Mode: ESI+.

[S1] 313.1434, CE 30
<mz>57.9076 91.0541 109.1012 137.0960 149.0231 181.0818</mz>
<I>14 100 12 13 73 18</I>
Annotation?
[M+H]+ of C19H20O4: Benzyl butyl phthalate, CCCCOC(=O)c1ccccc1C(=O)OCc1ccccc1, or an isomer much like it. (p = 0.91). RT = 120 s.
Structure candidates for C19H20O4 [M+H]+, most likely first: Benzyl butyl phthalate, CCCCOC(=O)c1ccccc1C(=O)OCc1ccccc1, p=0.91; not listed, p=0.09
Fragment ions: m/z 91.0541 C7H7+; m/z 109.1012 C8H13+; m/z 137.0960 C9H13O+; m/z 149.0231 C8H5O3+

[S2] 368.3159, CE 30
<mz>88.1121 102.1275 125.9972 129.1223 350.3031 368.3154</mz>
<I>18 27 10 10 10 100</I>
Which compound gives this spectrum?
Composition C22H42NO3+; not identified further. (p = 0.95). RT = 122 s.
Fragment ions: m/z 88.1121 C5H14N+; m/z 102.1275 C6H16N+; m/z 368.3154 C22H42NO3+ (precursor)

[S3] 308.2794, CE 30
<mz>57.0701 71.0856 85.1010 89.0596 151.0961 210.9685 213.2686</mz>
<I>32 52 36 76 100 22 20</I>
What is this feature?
Likely formula C16H34O4 ([M+NH4]+, ion C16H38NO4+). (p = 0.94). RT = 124 s.
Structure candidates for C16H34O4 [M+NH4]+, most likely first: 2-[2-(2-decoxyethoxy)ethoxy]ethanol, CCCCCCCCCCOCCOCCOCCO, p=0.48; not listed, p=0.52
Fragment ions: m/z 57.0701 C4H9+; m/z 71.0856 C5H11+; m/z 85.1010 C6H13+; m/z 151.0961 C6H15O4+

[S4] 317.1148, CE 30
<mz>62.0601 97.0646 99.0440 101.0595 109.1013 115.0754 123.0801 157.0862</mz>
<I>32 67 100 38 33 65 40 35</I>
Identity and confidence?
Composition C16H22KO4+; not identified further. Another ion of the same compound would help confirm this. (p = 0.98). RT = 126 s.
Fragment ions: m/z 97.0646 C6H9O+; m/z 99.0440 C5H7O2+; m/z 101.0595 C5H9O2+; m/z 109.1013 C8H13+; m/z 115.0754 C6H11O2+; m/z 123.0801 C8H11O+; m/z 157.0862 C8H13O3+

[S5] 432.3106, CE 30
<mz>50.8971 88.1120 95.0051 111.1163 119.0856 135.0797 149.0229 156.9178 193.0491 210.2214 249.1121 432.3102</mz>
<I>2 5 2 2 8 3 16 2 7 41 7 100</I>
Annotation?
Ion formula probably C26H42NO4+. (p = 0.54). RT = 135 s.
Fragment ions: m/z 88.1120 C5H14N+; m/z 119.0856 C9H11+; m/z 135.0797 C9H11O+; m/z 149.0229 C8H5O3+; m/z 193.0491 C10H9O4+; m/z 210.2214 C14H28N+; m/z 249.1121 C14H17O4+; m/z 432.3102 C26H42NO4+ (precursor)

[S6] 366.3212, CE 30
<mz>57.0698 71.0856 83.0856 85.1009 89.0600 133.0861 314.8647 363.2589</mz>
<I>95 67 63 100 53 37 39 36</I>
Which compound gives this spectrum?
Likely formula C19H40O5 ([M+NH4]+, ion C19H44NO5+). (p = 0.96). RT = 145 s.
Structure candidates for C19H40O5 [M+NH4]+, most likely first: 2-[2-[2-(2-undecoxyethoxy)ethoxy]ethoxy]ethanol, CCCCCCCCCCCOCCOCCOCCOCCO, p=0.11; CCCCCCCCCCOCC(C)OCCOCCOCCO (in silico), p=0.06; 2-[2-[2-[2-(3-methyldecoxy)ethoxy]ethoxy]ethoxy]ethanol, CCCCCCCC(C)CCOCCOCCOCCOCCO, p=0.05; 2-[2-[2-[2-(4-methyldecoxy)ethoxy]ethoxy]ethoxy]ethanol, CCCCCCC(C)CCCOCCOCCOCCOCCO, p=0.04; not listed, p=0.74
Fragment ions: m/z 57.0698 C4H9+; m/z 71.0856 C5H11+; m/z 83.0856 C6H11+; m/z 85.1009 C6H13+

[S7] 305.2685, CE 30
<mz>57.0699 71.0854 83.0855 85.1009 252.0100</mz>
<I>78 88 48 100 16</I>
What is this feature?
Likely formula C17H36O4 ([M+H]+, ion C17H37O4+). (p = 0.95). RT = 149 s.
Fragment ions: m/z 57.0699 C4H9+; m/z 71.0854 C5H11+; m/z 83.0855 C6H11+; m/z 85.1009 C6H13+

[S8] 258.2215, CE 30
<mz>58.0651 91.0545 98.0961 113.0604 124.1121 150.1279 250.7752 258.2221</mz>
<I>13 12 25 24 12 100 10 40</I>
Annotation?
Ion formula probably C18H28N+. (p = 0.72). RT = 155 s.
Fragment ions: m/z 58.0651 C3H8N+; m/z 91.0545 C7H7+; m/z 98.0961 C6H12N+; m/z 124.1121 C8H14N+; m/z 150.1279 C10H16N+; m/z 258.2221 C18H28N+ (precursor)

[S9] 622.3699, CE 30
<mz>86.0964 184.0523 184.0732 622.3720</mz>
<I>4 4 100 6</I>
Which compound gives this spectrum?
Composition C30H57NO10P+; not identified further. (p = 0.97). RT = 156 s.
Fragment ions: m/z 184.0732 C5H15NO4P+; m/z 622.3720 C30H57NO10P+ (precursor)

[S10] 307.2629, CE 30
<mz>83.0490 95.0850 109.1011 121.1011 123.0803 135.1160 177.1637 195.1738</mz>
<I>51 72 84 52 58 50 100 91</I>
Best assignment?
Composition C20H35O2+; not identified further. (p = 0.99). RT = 173 s.
Structure candidates for C20H34O2 [M+H]+, most likely first: 16-hydroxy-2,6,10,14-tetramethylhexadeca-2,6,14-trien-4-one, CC(C)=CC(=O)CC(C)=CCCC(C)CCCC(C)=CCO, p=0.11; not listed, p=0.89
Fragment ions: m/z 83.0490 C5H7O+; m/z 95.0850 C7H11+; m/z 109.1011 C8H13+; m/z 121.1011 C9H13+; m/z 123.0803 C8H11O+; m/z 135.1160 C10H15+; m/z 177.1637 C13H21+; m/z 195.1738 C13H23O+

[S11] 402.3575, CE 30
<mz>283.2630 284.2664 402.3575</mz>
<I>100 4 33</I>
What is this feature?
Composition C23H48NO4+; not identified further. (p = 0.91). RT = 179 s.
Fragment ions: m/z 283.2630 C18H35O2+; m/z 402.3575 C23H48NO4+ (precursor)

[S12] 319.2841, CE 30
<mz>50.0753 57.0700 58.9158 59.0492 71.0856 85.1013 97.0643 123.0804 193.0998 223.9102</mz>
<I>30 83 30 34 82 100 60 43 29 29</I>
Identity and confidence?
Composition C18H39O4+; not identified further. (p = 0.92). RT = 182 s.
Fragment ions: m/z 57.0700 C4H9+; m/z 59.0492 C3H7O+; m/z 71.0856 C5H11+; m/z 85.1013 C6H13+; m/z 97.0643 C6H9O+; m/z 123.0804 C8H11O+

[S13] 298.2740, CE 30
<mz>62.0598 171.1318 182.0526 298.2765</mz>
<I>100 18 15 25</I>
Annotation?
Composition C18H36NO2+; not identified further. (p = 0.95). RT = 188 s.
Fragment ions: m/z 62.0598 C2H8NO+; m/z 298.2765 C18H36NO2+ (precursor)

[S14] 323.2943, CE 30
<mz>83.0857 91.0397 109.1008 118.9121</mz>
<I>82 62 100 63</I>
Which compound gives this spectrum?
Composition C21H39O2+; not identified further. (p = 0.95). RT = 192 s.
Fragment ions: m/z 83.0857 C6H11+; m/z 109.1008 C8H13+

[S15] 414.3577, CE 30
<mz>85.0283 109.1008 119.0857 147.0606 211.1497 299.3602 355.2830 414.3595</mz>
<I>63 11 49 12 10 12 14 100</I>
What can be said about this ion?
Composition C24H48NO4+; not identified further. (p = 0.98). RT = 201 s.
Fragment ions: m/z 85.0283 C4H5O2+; m/z 109.1008 C8H13+; m/z 119.0857 C9H11+; m/z 355.2830 C21H39O4+ (C3H9N lost); m/z 414.3595 C24H48NO4+ (precursor)

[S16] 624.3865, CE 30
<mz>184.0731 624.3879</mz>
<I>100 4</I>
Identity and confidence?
Composition C30H59NO10P+; not identified further. (p = 0.99). RT = 204 s.
Fragment ions: m/z 184.0731 C5H15NO4P+; m/z 624.3879 C30H59NO10P+ (precursor)

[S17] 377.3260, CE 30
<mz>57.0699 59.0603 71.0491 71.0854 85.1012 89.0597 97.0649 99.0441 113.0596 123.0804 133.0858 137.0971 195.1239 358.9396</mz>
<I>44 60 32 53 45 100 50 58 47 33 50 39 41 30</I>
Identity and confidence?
Likely formula C21H44O5 ([M+H]+, ion C21H45O5+). (p = 0.94). RT = 206 s.
Structure candidates for C21H44O5 [M+H]+, most likely first: 2-[2-[2-(2-tridecoxyethoxy)ethoxy]ethoxy]ethanol, CCCCCCCCCCCCCOCCOCCOCCOCCO, p=0.48; not listed, p=0.52
Fragment ions: m/z 57.0699 C4H9+; m/z 71.0491 C4H7O+; m/z 71.0854 C5H11+; m/z 85.1012 C6H13+; m/z 97.0649 C6H9O+; m/z 99.0441 C5H7O2+; m/z 113.0596 C6H9O2+; m/z 123.0804 C8H11O+

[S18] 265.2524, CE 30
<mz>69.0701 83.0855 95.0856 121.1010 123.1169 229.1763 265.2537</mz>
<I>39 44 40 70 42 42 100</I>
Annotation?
Composition C18H33O+; not identified further. (p = 0.96). RT = 209 s.
Structure candidates for C18H32O [M+H]+, most likely first: 6S,7R-Epoxy-3Z,9Z-octadecadiene, CCC=CCC1OC1CC=CCCCCCCCC, p=0.11; 2E,13Z-Octadecadienal, CCCCC=CCCCCCCCCCC=CC=O, p=0.04; 9,12-Octadecadienal, CCCCCC=CCC=CCCCCCCCC=O, p=0.04; not listed, p=0.81
Fragment ions: m/z 69.0701 C5H9+; m/z 83.0855 C6H11+; m/z 95.0856 C7H11+; m/z 121.1010 C9H13+; m/z 123.1169 C9H15+; m/z 265.2537 C18H33O+ (precursor)

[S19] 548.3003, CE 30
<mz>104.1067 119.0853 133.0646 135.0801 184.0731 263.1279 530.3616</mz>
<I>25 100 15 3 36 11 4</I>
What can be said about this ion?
Level 4: C33H42NO6+. RT = 211 s.
Fragment ions: m/z 104.1067 C5H14NO+; m/z 119.0853 C9H11+; m/z 133.0646 C9H9O+; m/z 184.0731 C9H12O4+•; m/z 263.1279 C15H19O4+

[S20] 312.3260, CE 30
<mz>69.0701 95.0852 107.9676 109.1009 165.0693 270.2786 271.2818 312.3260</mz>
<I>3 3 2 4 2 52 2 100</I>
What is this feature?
Composition C20H42NO+; not identified further. (p = 0.99). RT = 216 s.
Fragment ions: m/z 69.0701 C5H9+; m/z 95.0852 C7H11+; m/z 109.1009 C8H13+; m/z 270.2786 C17H36NO+ (C3H6 lost); m/z 312.3260 C20H42NO+ (precursor)

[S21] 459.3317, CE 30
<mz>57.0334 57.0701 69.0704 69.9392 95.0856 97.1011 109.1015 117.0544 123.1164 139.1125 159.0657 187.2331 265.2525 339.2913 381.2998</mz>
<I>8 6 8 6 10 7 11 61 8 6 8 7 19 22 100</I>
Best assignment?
Likely formula C25H46O7 ([M+H]+, ion C25H47O7+). (p = 0.98). RT = 226 s.
Structure candidates for C25H46O7 [M+H]+, most likely first: CCCCCCCCCCCCCCCC(CC(=O)OC(CO)COC(C)=O)OC(C)=O, p=0.09; not listed, p=0.91
Fragment ions: m/z 57.0334 C3H5O+; m/z 57.0701 C4H9+; m/z 69.0704 C5H9+; m/z 95.0856 C7H11+; m/z 97.1011 C7H13+; m/z 109.1015 C8H13+; m/z 117.0544 C5H9O3+; m/z 123.1164 C9H15+; m/z 139.1125 C9H15O+; m/z 159.0657 C7H11O4+; m/z 265.2525 C18H33O+; m/z 381.2998 C23H41O4+ (C2H6O3 lost)

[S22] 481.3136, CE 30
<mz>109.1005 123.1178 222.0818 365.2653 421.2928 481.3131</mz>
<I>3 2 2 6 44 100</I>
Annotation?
Likely formula C25H46O7 ([M+Na]+, ion C25H46NaO7+). (p = 0.98). RT = 226 s.
Fragment ions: m/z 109.1005 C8H13+; m/z 365.2653 C20H38NaO4+; m/z 421.2928 C23H42NaO5+ (C2H4O2 lost); m/z 481.3131 C25H46NaO7+ (precursor)

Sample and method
Species: Caenorhabditis elegans
Acquired on: Thermo Orbitrap ID-X Tribrid
Study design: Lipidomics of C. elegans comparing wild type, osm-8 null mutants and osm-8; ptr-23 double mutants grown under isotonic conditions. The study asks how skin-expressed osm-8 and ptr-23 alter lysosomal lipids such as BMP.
Sample: medium: NGM plates with OP50, 51 mM NaCl; method: positive mode lipidomics, C18; material: whole worms (day 1 adults); genotype: osm-8(dr170) mutant; time: day 1 adult
Study: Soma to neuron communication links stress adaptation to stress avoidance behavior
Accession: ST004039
